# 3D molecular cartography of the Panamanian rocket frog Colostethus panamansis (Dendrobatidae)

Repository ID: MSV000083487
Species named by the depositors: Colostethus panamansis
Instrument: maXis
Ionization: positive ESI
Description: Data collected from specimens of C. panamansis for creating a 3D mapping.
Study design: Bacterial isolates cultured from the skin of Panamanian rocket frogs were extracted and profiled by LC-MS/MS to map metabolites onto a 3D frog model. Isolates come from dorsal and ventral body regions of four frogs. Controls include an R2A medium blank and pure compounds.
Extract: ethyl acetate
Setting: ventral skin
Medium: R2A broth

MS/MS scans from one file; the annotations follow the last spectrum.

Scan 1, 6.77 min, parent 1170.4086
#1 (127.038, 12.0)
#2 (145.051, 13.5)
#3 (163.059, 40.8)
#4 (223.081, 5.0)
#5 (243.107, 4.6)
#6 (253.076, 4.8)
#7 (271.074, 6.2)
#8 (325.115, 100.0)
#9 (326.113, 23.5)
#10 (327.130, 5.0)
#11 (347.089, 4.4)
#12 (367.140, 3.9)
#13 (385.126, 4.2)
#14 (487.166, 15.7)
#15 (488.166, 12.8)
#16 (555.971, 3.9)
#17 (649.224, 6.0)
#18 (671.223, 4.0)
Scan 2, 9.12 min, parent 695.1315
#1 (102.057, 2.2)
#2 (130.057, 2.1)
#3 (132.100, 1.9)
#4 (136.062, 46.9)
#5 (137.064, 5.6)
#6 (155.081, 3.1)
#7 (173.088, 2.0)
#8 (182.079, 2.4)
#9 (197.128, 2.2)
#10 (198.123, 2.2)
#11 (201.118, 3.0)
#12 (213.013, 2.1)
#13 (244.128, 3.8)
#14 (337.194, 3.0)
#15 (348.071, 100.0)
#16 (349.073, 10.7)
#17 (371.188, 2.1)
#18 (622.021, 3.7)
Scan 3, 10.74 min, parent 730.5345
#1 (97.102, 27.2) <C7H13+>
#2 (109.098, 13.7)
#3 (136.061, 8.1) <C4H10NO4+>
#4 (149.126, 9.7)
#5 (177.171, 6.8)
#6 (188.073, 6.5)
#7 (265.256, 15.5) <C18H33O+>
#8 (266.245, 7.2) <C17H32NO+>
#9 (330.057, 18.5)
#10 (341.134, 9.4)
#11 (401.117, 6.9)
#12 (437.194, 10.8)
#13 (587.305, 8.8)
#14 (589.519, 100.0) <C38H69O4+>
#15 (590.524, 48.8)
#16 (591.526, 14.5)
#17 (592.522, 7.0)
#18 (593.069, 6.5)
Scan 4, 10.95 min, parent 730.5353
#1 (111.116, 3.7)
#2 (117.089, 3.4)
#3 (121.098, 5.2)
#4 (135.115, 4.8) <C10H15+>
#5 (162.912, 3.5)
#6 (184.073, 5.4) <C5H15NO4P+>
#7 (247.241, 3.4)
#8 (265.252, 6.9) <C18H33O+>
#9 (294.284, 6.9)
#10 (295.277, 4.6)
#11 (325.267, 3.6)
#12 (327.128, 3.3)
#13 (330.072, 4.3)
#14 (488.289, 3.6)
#15 (589.519, 100.0) <C38H69O4+>
#16 (590.522, 35.3)
#17 (591.521, 12.8)
#18 (592.541, 4.9)
Scan 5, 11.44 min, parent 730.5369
#1 (95.084, 5.2)
#2 (110.108, 2.6)
#3 (121.103, 3.7)
#4 (135.118, 3.5)
#5 (136.121, 2.2)
#6 (149.131, 3.3)
#7 (151.146, 2.4)
#8 (184.071, 2.8)
#9 (251.228, 2.9)
#10 (265.253, 4.2) <C18H33O+>
#11 (266.258, 2.2)
#12 (294.280, 3.3)
#13 (308.302, 2.5)
#14 (325.273, 3.7)
#15 (339.296, 3.8)
#16 (589.519, 100.0) <C38H69O4+>
#17 (590.524, 41.4)
#18 (591.531, 10.4)
Scan 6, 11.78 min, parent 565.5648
#1 (97.105, 4.1)
#2 (103.037, 3.6)
#3 (247.121, 3.6)
#4 (281.294, 15.6) <C18H37N2+>
#5 (282.279, 100.0) <C18H36NO+>
#6 (283.282, 17.5)
#7 (299.150, 3.8)
#8 (299.302, 20.7) <C18H39N2O+>
#9 (300.313, 9.6)
#10 (309.329, 10.3) <C20H41N2+>
#11 (310.308, 95.0) <C20H40NO+>
#12 (311.310, 14.6)
#13 (312.329, 6.6) <C20H42NO+>
#14 (327.338, 21.4) <C20H43N2O+>
#15 (328.337, 15.4)
#16 (366.163, 3.5)
#17 (563.377, 6.4)
#18 (565.566, 4.4) <C36H73N2O2+ precursor>
Scan 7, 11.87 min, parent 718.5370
#1 (95.088, 6.6)
#2 (121.101, 12.2) <C9H13+>
#3 (123.116, 6.4) <C9H15+>
#4 (164.005, 6.9)
#5 (237.220, 11.2) <C16H29O+>
#6 (240.235, 6.4) <C15H30NO+>
#7 (265.255, 11.5) <C18H33O+>
#8 (309.304, 5.8)
#9 (310.154, 8.3)
#10 (333.293, 5.4)
#11 (389.268, 6.0) <C24H37O4+>
#12 (563.504, 10.6) <C36H67O4+>
#13 (564.497, 11.4) <C35H66NO4+>
#14 (575.505, 72.3) <C37H67O4+>
#15 (576.506, 37.5) <C33H71NO4P+>
#16 (577.516, 100.0) <C37H69O4+>
#17 (578.517, 53.7) <C36H68NO4+>
#18 (579.541, 6.1) <C37H71O4+>
Scan 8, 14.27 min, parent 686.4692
#1 (97.103, 7.1) <C7H13+>
#2 (120.965, 38.1)
#3 (164.009, 54.2)
#4 (182.018, 7.3) <C2H10NNaO5P+>
#5 (237.218, 7.9) <C14H30NaO+>
#6 (239.236, 8.6) <C16H31O+>
#7 (311.250, 6.7)
#8 (387.195, 7.6)
#9 (523.470, 77.7)
#10 (524.472, 24.9)
#11 (545.452, 55.2) <C33H62NaO4+>
#12 (546.452, 26.9)
#13 (547.462, 6.8)
#14 (549.491, 100.0) <C33H66NaO4+>
#15 (643.429, 39.3) <C33H65NaO8P+ loss of C2H5N>
#16 (644.430, 14.3)
#17 (645.429, 8.1)
#18 (686.466, 28.9) <C35H70NNaO8P+ precursor>
Scan 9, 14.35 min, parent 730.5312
#1 (121.097, 2.7)
#2 (135.119, 4.7)
#3 (137.132, 5.2) <C10H17+>
#4 (149.129, 4.1)
#5 (151.146, 6.0)
#6 (171.114, 2.7)
#7 (184.074, 7.0)
#8 (247.260, 3.0)
#9 (251.241, 3.0)
#10 (265.251, 5.8) <C18H33O+>
#11 (294.281, 4.4) <C19H36NO+>
#12 (325.276, 3.0)
#13 (339.295, 7.4)
#14 (589.518, 100.0) <C38H69O4+>
#15 (590.523, 40.8)
#16 (591.529, 15.1)
#17 (629.231, 2.7)
#18 (728.304, 2.8)
Scan 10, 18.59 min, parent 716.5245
#1 (125.132, 5.8) <C9H17+>
#2 (135.117, 6.2) <C10H15+>
#3 (143.082, 6.3)
#4 (185.094, 6.6) <C6H18O4P+>
#5 (237.223, 8.6) <C16H29O+>
#6 (244.130, 5.9) <C8H23NO5P+>
#7 (252.061, 5.8) <C8H15NO6P+>
#8 (265.252, 14.8) <C18H33O+>
#9 (267.146, 5.8)
#10 (311.165, 9.3)
#11 (326.221, 7.0)
#12 (513.361, 5.6) <C25H54O8P+>
#13 (575.026, 6.6)
#14 (575.500, 100.0) <C37H67O4+>
#15 (576.513, 37.1)
#16 (578.515, 5.8) <C36H68NO4+>
#17 (636.206, 8.5)
#18 (655.927, 6.0)
Scan 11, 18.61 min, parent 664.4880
#1 (105.075, 6.4)
#2 (122.033, 5.0)
#3 (136.082, 5.2)
#4 (188.086, 5.2)
#5 (211.204, 7.1) <C14H27O+>
#6 (212.203, 7.4) <C13H26NO+>
#7 (239.238, 6.8) <C16H31O+>
#8 (239.254, 8.1)
#9 (240.983, 6.8)
#10 (313.273, 7.3) <C19H37O3+>
#11 (321.132, 7.0)
#12 (342.729, 5.6)
#13 (357.064, 6.8)
#14 (409.183, 4.8)
#15 (523.474, 100.0) <C33H63O4+>
#16 (524.477, 39.1)
#17 (525.476, 10.2)
#18 (622.038, 17.1)
Scan 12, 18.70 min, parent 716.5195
#1 (95.080, 5.1)
#2 (121.105, 6.0)
#3 (135.032, 3.5)
#4 (135.116, 6.9) <C10H15+>
#5 (149.132, 3.5)
#6 (219.215, 5.4)
#7 (237.220, 3.7)
#8 (265.250, 8.5) <C18H33O+>
#9 (266.269, 5.2)
#10 (280.264, 11.4) <C18H34NO+>
#11 (353.006, 3.6)
#12 (472.962, 4.4)
#13 (508.224, 3.6)
#14 (565.721, 3.8)
#15 (575.506, 100.0) <C37H67O4+>
#16 (576.508, 49.3)
#17 (577.514, 12.2)
#18 (578.521, 6.0)
Scan 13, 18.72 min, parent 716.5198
#1 (95.084, 3.5)
#2 (121.102, 3.0)
#3 (123.120, 5.2)
#4 (149.129, 2.9)
#5 (156.135, 2.9)
#6 (177.164, 4.1) <C13H21+>
#7 (219.211, 3.4)
#8 (237.220, 11.3) <C16H29O+>
#9 (265.249, 4.4)
#10 (280.264, 3.3)
#11 (311.255, 4.6) <C19H35O3+>
#12 (408.077, 2.6)
#13 (550.488, 2.9)
#14 (575.504, 100.0) <C37H67O4+>
#15 (576.509, 32.0)
#16 (577.514, 9.4)
#17 (578.534, 2.6)
#18 (713.513, 2.6)
Scan 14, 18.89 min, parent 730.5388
#1 (109.100, 6.3) <C8H13+>
#2 (113.094, 4.9)
#3 (123.114, 5.4)
#4 (151.144, 4.4)
#5 (155.013, 4.4)
#6 (184.074, 6.8)
#7 (251.234, 5.4)
#8 (265.252, 9.4) <C18H33O+>
#9 (294.275, 9.5)
#10 (331.034, 9.6)
#11 (339.278, 7.0)
#12 (471.166, 4.2)
#13 (575.500, 4.6)
#14 (577.524, 4.8) <C37H69O4+>
#15 (589.391, 4.5) <C31H58O8P+>
#16 (589.517, 100.0) <C38H69O4+>
#17 (590.522, 42.5)
#18 (591.524, 19.8)
Scan 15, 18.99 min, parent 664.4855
#1 (95.088, 5.3)
#2 (97.101, 2.2)
#3 (109.100, 3.6)
#4 (111.117, 3.2)
#5 (123.116, 2.3)
#6 (193.078, 1.5)
#7 (211.204, 7.6) <C14H27O+>
#8 (212.211, 1.5)
#9 (239.235, 10.9) <C16H31O+>
#10 (240.243, 1.4)
#11 (254.247, 10.9) <C16H32NO+>
#12 (282.279, 1.5)
#13 (285.240, 5.5) <C17H33O3+>
#14 (313.275, 5.5) <C19H37O3+>
#15 (523.472, 100.0) <C33H63O4+>
#16 (524.475, 30.9)
#17 (525.478, 6.1)
#18 (622.032, 2.6)
Scan 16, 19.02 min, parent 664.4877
#1 (95.083, 2.6)
#2 (109.102, 5.5) <C8H13+>
#3 (111.115, 1.5)
#4 (123.116, 2.4)
#5 (137.130, 1.7)
#6 (151.142, 1.7)
#7 (211.205, 12.9) <C14H27O+>
#8 (212.203, 1.9)
#9 (239.236, 10.3) <C16H31O+>
#10 (240.240, 3.7)
#11 (254.249, 10.3) <C16H32NO+>
#12 (282.281, 3.6)
#13 (285.246, 2.6)
#14 (313.274, 4.1) <C19H37O3+>
#15 (523.472, 100.0) <C33H63O4+>
#16 (524.474, 31.8)
#17 (525.477, 9.6)
#18 (622.032, 3.6)
Scan 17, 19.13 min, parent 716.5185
#1 (109.103, 2.1)
#2 (111.117, 2.2)
#3 (121.100, 3.8)
#4 (135.116, 3.4)
#5 (149.131, 4.5) <C11H17+>
#6 (219.208, 3.0)
#7 (237.226, 3.3)
#8 (265.255, 6.0) <C18H33O+>
#9 (266.254, 2.7)
#10 (280.263, 4.6) <C18H34NO+>
#11 (308.289, 2.1)
#12 (311.254, 4.1)
#13 (339.287, 3.3)
#14 (550.491, 2.5)
#15 (575.503, 100.0) <C37H67O4+>
#16 (576.506, 43.6)
#17 (577.517, 14.5)
#18 (578.513, 3.6)
Scan 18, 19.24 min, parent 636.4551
#1 (95.086, 4.7) <C7H11+>
#2 (97.102, 1.3)
#3 (109.101, 5.4) <C8H13+>
#4 (123.117, 2.6)
#5 (137.133, 2.0)
#6 (193.200, 1.9)
#7 (211.204, 20.9) <C14H27O+>
#8 (212.208, 3.0)
#9 (254.248, 8.4) <C16H32NO+>
#10 (255.249, 2.5)
#11 (285.242, 8.8) <C17H33O3+>
#12 (286.248, 2.3)
#13 (321.237, 1.2)
#14 (495.441, 100.0) <C31H59O4+>
#15 (496.442, 35.0)
#16 (497.449, 7.6)
#17 (498.462, 1.4)
Scan 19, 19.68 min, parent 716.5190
#1 (95.083, 3.3)
#2 (120.966, 3.7)
#3 (121.099, 4.8)
#4 (135.115, 3.8)
#5 (149.127, 4.4)
#6 (164.009, 2.9)
#7 (219.210, 4.1) <C16H27+>
#8 (237.219, 5.3) <C16H29O+>
#9 (265.256, 4.6)
#10 (280.260, 3.8)
#11 (339.286, 2.9)
#12 (550.491, 5.8) <C31H69NO4P+>
#13 (572.472, 4.6)
#14 (575.502, 100.0) <C37H67O4+>
#15 (576.507, 39.1)
#16 (577.516, 20.8)
#17 (578.521, 3.3)
#18 (713.504, 2.8)
Scan 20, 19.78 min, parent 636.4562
#1 (95.084, 3.0)
#2 (96.088, 1.4)
#3 (97.101, 2.1)
#4 (109.102, 2.3)
#5 (111.116, 3.2)
#6 (123.118, 2.4)
#7 (137.133, 2.9)
#8 (193.198, 1.7)
#9 (211.204, 14.6) <C14H27O+>
#10 (212.205, 3.0)
#11 (254.248, 10.6) <C16H32NO+>
#12 (255.249, 3.0)
#13 (267.241, 1.3)
#14 (285.243, 10.7) <C17H33O3+>
#15 (286.244, 2.9)
#16 (495.440, 100.0) <C31H59O4+>
#17 (496.446, 31.4)
#18 (497.448, 3.8)
Scan 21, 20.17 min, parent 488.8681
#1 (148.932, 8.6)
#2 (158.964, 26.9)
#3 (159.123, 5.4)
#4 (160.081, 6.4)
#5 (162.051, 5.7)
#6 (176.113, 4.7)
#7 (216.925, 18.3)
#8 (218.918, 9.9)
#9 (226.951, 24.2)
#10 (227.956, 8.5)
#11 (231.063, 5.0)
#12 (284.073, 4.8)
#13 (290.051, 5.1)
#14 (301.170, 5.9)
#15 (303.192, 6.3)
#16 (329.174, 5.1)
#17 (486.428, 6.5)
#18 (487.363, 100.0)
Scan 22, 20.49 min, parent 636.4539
#1 (95.084, 4.8) <C7H11+>
#2 (109.100, 4.3) <C8H13+>
#3 (111.113, 2.0)
#4 (123.121, 4.1)
#5 (137.131, 2.8)
#6 (158.964, 8.2)
#7 (164.926, 2.7)
#8 (211.204, 18.0) <C14H27O+>
#9 (212.215, 4.7)
#10 (226.951, 8.9)
#11 (254.244, 10.4)
#12 (255.254, 2.3)
#13 (285.244, 8.8) <C17H33O3+>
#14 (494.796, 2.3)
#15 (495.440, 100.0) <C31H59O4+>
#16 (496.442, 39.8)
#17 (497.448, 12.0)
#18 (634.158, 1.9)
Scan 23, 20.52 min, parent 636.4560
#1 (95.085, 4.8) <C7H11+>
#2 (103.123, 2.5)
#3 (109.102, 2.3)
#4 (123.117, 2.3)
#5 (127.144, 2.0)
#6 (141.162, 1.8)
#7 (183.213, 1.7)
#8 (211.206, 22.3) <C14H27O+>
#9 (254.247, 7.3) <C16H32NO+>
#10 (263.109, 2.0)
#11 (285.242, 11.8) <C17H33O3+>
#12 (456.005, 1.7)
#13 (495.440, 100.0) <C31H59O4+>
#14 (496.444, 40.4)
#15 (497.447, 4.7)
#16 (498.460, 2.0)
#17 (634.408, 1.6)
#18 (634.530, 1.7)

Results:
1 (1170.4086): C42H72O36, [M+NH4]+: 1-Kestoheptaose or an isomer (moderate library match). OCC1OC(CO)(OCC2(OCC3(OCC4(OCC5(OCC6(OC7OC(CO)C(O)C(O)C7O)OC(CO)C(O)C6O)OC(CO)C(O)C5O)OC(CO)C(O)C4O)OC(CO)C(O)C3O)OC(CO)C(O)C2O)C(O)C1O. Class: Organic oxygen compounds / Organooxygen compounds.
2 (695.1315): Composition C20H29N10O14P2+; not identified further.
3 (730.5345): Fragments are those of a phosphatidylethanolamine. Mass fits PE 35:2, C40H76NO8P, as [M+H]+.
4 (730.5353): Composition C40H77NO8P+; not identified further. Likely class: Glycerophospholipids.
5 (730.5369): PE 35:2, C40H76NO8P, [M+H]+; phosphatidylethanolamine by its class-specific fragments.
6 (565.5648): C36H73N2O2+; most likely C36H72N2O2 as [M+H]+. No structure assigned.
Chance of each structure for C36H72N2O2 [M+H]+: N-[2-(hexadecanoylamino)ethyl]octadecanamide, CCCCCCCCCCCCCCCCCC(=O)NCCNC(=O)CCCCCCCCCCCCCCC 55% | not listed 45%
7 (718.5370): Level 3: PE 34:1 | C39H76NO8P | [M+H]+.
8 (686.4692): C35H70NNaO8P+; most likely C35H70NO8P as [M+Na]+. No structure assigned. Likely class: Glycerophospholipids.
9 (730.5312): Composition C40H77NO8P+; not identified further. Likely class: Glycerophospholipids.
10 (716.5245): PE 34:2, C39H74NO8P, [M+H]+; phosphatidylethanolamine by its class-specific fragments.
11 (664.4880): phosphatidylethanolamine; PE 30:0; C35H70NO8P; [M+H]+. Only the total of carbons and double bonds is known.
12 (716.5195): [M+H]+ of PE 34:2, C39H74NO8P (rule-based lipid annotation).
13 (716.5198): phosphatidylethanolamine; PE 34:2; C39H74NO8P; [M+H]+. Sum composition; the individual chains are not resolved.
14 (730.5388): Composition C40H77NO8P+; not identified further. Likely class: Glycerophospholipids.
15 (664.4855): C35H71NO8P+; most likely C35H70NO8P as [M+H]+. No structure assigned.
16 (664.4877): phosphatidylethanolamine; PE 30:0; C35H70NO8P; [M+H]+.
17 (716.5185): C39H75NO8P+; most likely C39H74NO8P as [M+H]+. No structure assigned.
18 (636.4551): Composition C33H67NO8P+; not identified further. Likely class: Glycerophospholipids.
19 (716.5190): PE 34:2, C39H74NO8P, [M+H]+; phosphatidylethanolamine by its class-specific fragments. Sum composition; the individual chains are not resolved.
20 (636.4562): C33H67NO8P+; most likely C33H66NO8P as [M+H]+. No structure assigned. Likely class: Glycerophospholipids.
21 (488.8681): No confident match or formula.
22 (636.4539): Composition C33H67NO8P+; not identified further. Likely class: Glycerophospholipids.
23 (636.4560): Composition C33H67NO8P+; not identified further.
